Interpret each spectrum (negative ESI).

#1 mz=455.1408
59.0139 54 C2H3O2-
68.9958 38
69.0345 4 C4H5O-
71.0139 59 C3H3O2-
72.9930 4
78.9591 17
85.0296 8 C4H5O2-
89.0246 65 C3H5O3-
101.0246 26 C4H5O3-
110.8993 5
110.9855 12
112.8966 51
112.9856 34
113.0247 58 C5H5O3-
119.0351 26 C4H7O4-
121.0294 11 C7H5O2-
129.0194 5 C5H5O4-
131.0353 4
143.0350 5 C6H7O4-
161.0457 9 C6H9O5-
179.0564 36 C6H11O6-
187.0761 4
231.0675 5 C13H11O4-
341.1092 100 C12H21O11-
342.1119 6
Result: Composition C17H27O14-; not identified further. CE 27.5.

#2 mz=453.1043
59.0139 4
71.0140 3
85.0297 7 C4H5O2-
101.0244 5 C4H5O3-
111.0090 3
129.0196 34 C5H5O4-
133.0298 37 C8H5O2-
134.0381 4
135.0454 38 C8H7O2-
161.0246 100 C9H5O3-
162.0282 4
179.0352 25 C9H7O4-
203.0355 8 C11H7O4-
203.0714 3
323.0775 4
341.0889 3
409.1140 8 C19H21O10- (loss of CO2)
453.1022 15 precursor
Result: C20H21O12-; most likely C20H22O12 as [M-H]-. No structure assigned. CE 27.5.

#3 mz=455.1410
59.0138 50 C2H3O2-
68.9958 7
71.0139 41 C3H3O2-
78.9589 5
85.0294 7 C4H5O2-
87.0089 4 C3H3O3-
89.0245 53 C3H5O3-
101.0245 17 C4H5O3-
110.9856 4
112.8966 16
112.9859 9
113.0246 50 C5H5O3-
119.0351 20 C4H7O4-
121.0299 15 C7H5O2-
129.0196 5 C5H5O4-
143.0355 3
161.0460 8 C6H9O5-
179.0562 32 C6H11O6-
231.0661 4
341.1090 100 C12H21O11-
342.1113 4
Result: Composition C17H27O14-; not identified further. CE 27.5.

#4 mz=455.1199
59.0138 19 C2H3O2-
71.0137 5 C3H3O2-
85.0296 19 C4H5O2-
99.0453 4 C5H7O2-
101.0244 9 C4H5O3-
111.0089 16 C5H3O3-
113.0245 10 C5H5O3-
117.0346 4
119.0504 8 C8H7O-
121.0297 100 C7H5O2-
127.0403 8 C6H7O3-
129.0196 27 C5H5O4-
145.0298 11 C9H5O2-
163.0401 5 C9H7O3-
181.0508 7 C9H9O4-
Result: Composition C20H23O12-; not identified further. CE 27.5.

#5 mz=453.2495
59.0139 85 C2H3O2-
71.0139 59 C3H3O2-
73.0295 6 C3H5O2-
85.0295 20 C4H5O2-
89.0246 74 C3H5O3-
95.0140 6 C5H3O2-
101.0246 50 C4H5O3-
113.0247 32 C5H5O3-
119.0352 37 C4H7O4-
133.0298 30 C8H5O2-
134.0381 10 C8H6O2-•
135.0456 29 C8H7O2-
137.0247 7 C7H5O3-
145.0298 7 C9H5O2-
149.0610 8 C9H9O2-
151.0773 9 C9H11O2-
152.0845 30 C9H12O2-•
161.0249 44 C9H5O3-
161.0450 10
177.0198 9 C9H5O4-
177.0558 6 C10H9O3-
178.0271 18 C9H6O4-•
179.0353 34 C9H7O4-
179.0558 12 C6H11O6-
203.0351 16 C11H7O4-
203.1083 14 C13H15O2-
217.1241 7 C14H17O2-
218.1315 6
220.0380 8
221.0461 11 C11H9O5-
247.0972 10
273.1852 9
291.0884 6
291.1977 7 C18H27O3-
341.0881 7
453.2504 100 precursor
Result: C24H37O8-; most likely C24H38O8 as [M-H]-. No structure assigned. CE 27.5.
Structure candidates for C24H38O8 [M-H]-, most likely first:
- CC(C=CC1(O)C(C)=CC(=O)CC1(C)C)=CCCC(C)OC1OC(CO)C(O)C(O)C1O 21%
- something else 79%

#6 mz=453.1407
59.0138 6 C2H3O2-
71.0139 6 C3H3O2-
85.0296 13 C4H5O2-
101.0247 5 C4H5O3-
113.0246 60 C5H5O3-
117.0348 32 C8H5O-
119.0504 27 C8H7O-
127.0037 4
145.0297 100 C9H5O2-
146.0334 5
161.0243 6 C9H5O3-
163.0403 30 C9H7O3-
187.0402 14 C11H7O3-
409.1136 3
421.1157 4
Result: C21H25O11-; most likely C21H26O11 as [M-H]-. No structure assigned. CE 27.5.

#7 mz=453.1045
59.0139 6 C2H3O2-
71.0139 6 C3H3O2-
85.0296 8 C4H5O2-
101.0245 5 C4H5O3-
111.0089 3
113.0245 3
129.0196 28 C5H5O4-
133.0297 39 C8H5O2-
134.0383 4
135.0454 35 C8H7O2-
145.0299 3
161.0246 100 C9H5O3-
162.0279 4
179.0352 26 C9H7O4-
203.0352 9 C11H7O4-
323.0784 3
409.1144 8 C19H21O10- (loss of CO2)
453.1040 13 precursor
Result: C20H21O12-; most likely C20H22O12 as [M-H]-. No structure assigned. CE 27.5.

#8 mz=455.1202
59.0139 13 C2H3O2-
61.9883 5
71.0138 11 C3H3O2-
85.0297 9 C4H5O2-
89.0245 7 C3H5O3-
101.0245 5 C4H5O3-
113.0246 29 C5H5O3-
119.0505 4
121.0297 3
129.0195 4
133.0298 47 C8H5O2-
135.0455 25 C8H7O2-
145.0296 10 C9H5O2-
151.0408 9 C8H7O3-
161.0246 100 C9H5O3-
162.0283 8
163.0403 4 C9H7O3-
175.0403 4
177.0200 8 C9H5O4-
177.0555 5 C10H9O3-
177.0917 5 C11H13O2-
179.0349 25 C9H7O4-
187.0767 5 C12H11O2-
203.0356 18 C11H7O4-
205.0863 5
215.0710 4
221.0463 3
231.1015 8
233.0821 7 C13H13O4-
249.1137 12 C14H17O4-
281.0674 4 C13H13O7-
297.0617 4
323.0785 6 C15H15O8-
341.0880 17 C15H17O9-
437.1079 23
455.1159 5 precursor
Result: C20H23O12-; most likely C20H24O12 as [M-H]-. No structure assigned. CE 27.5.

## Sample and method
Study organism: Lygodium japonicum
Mass spectrometer: Q Exactive
Dataset: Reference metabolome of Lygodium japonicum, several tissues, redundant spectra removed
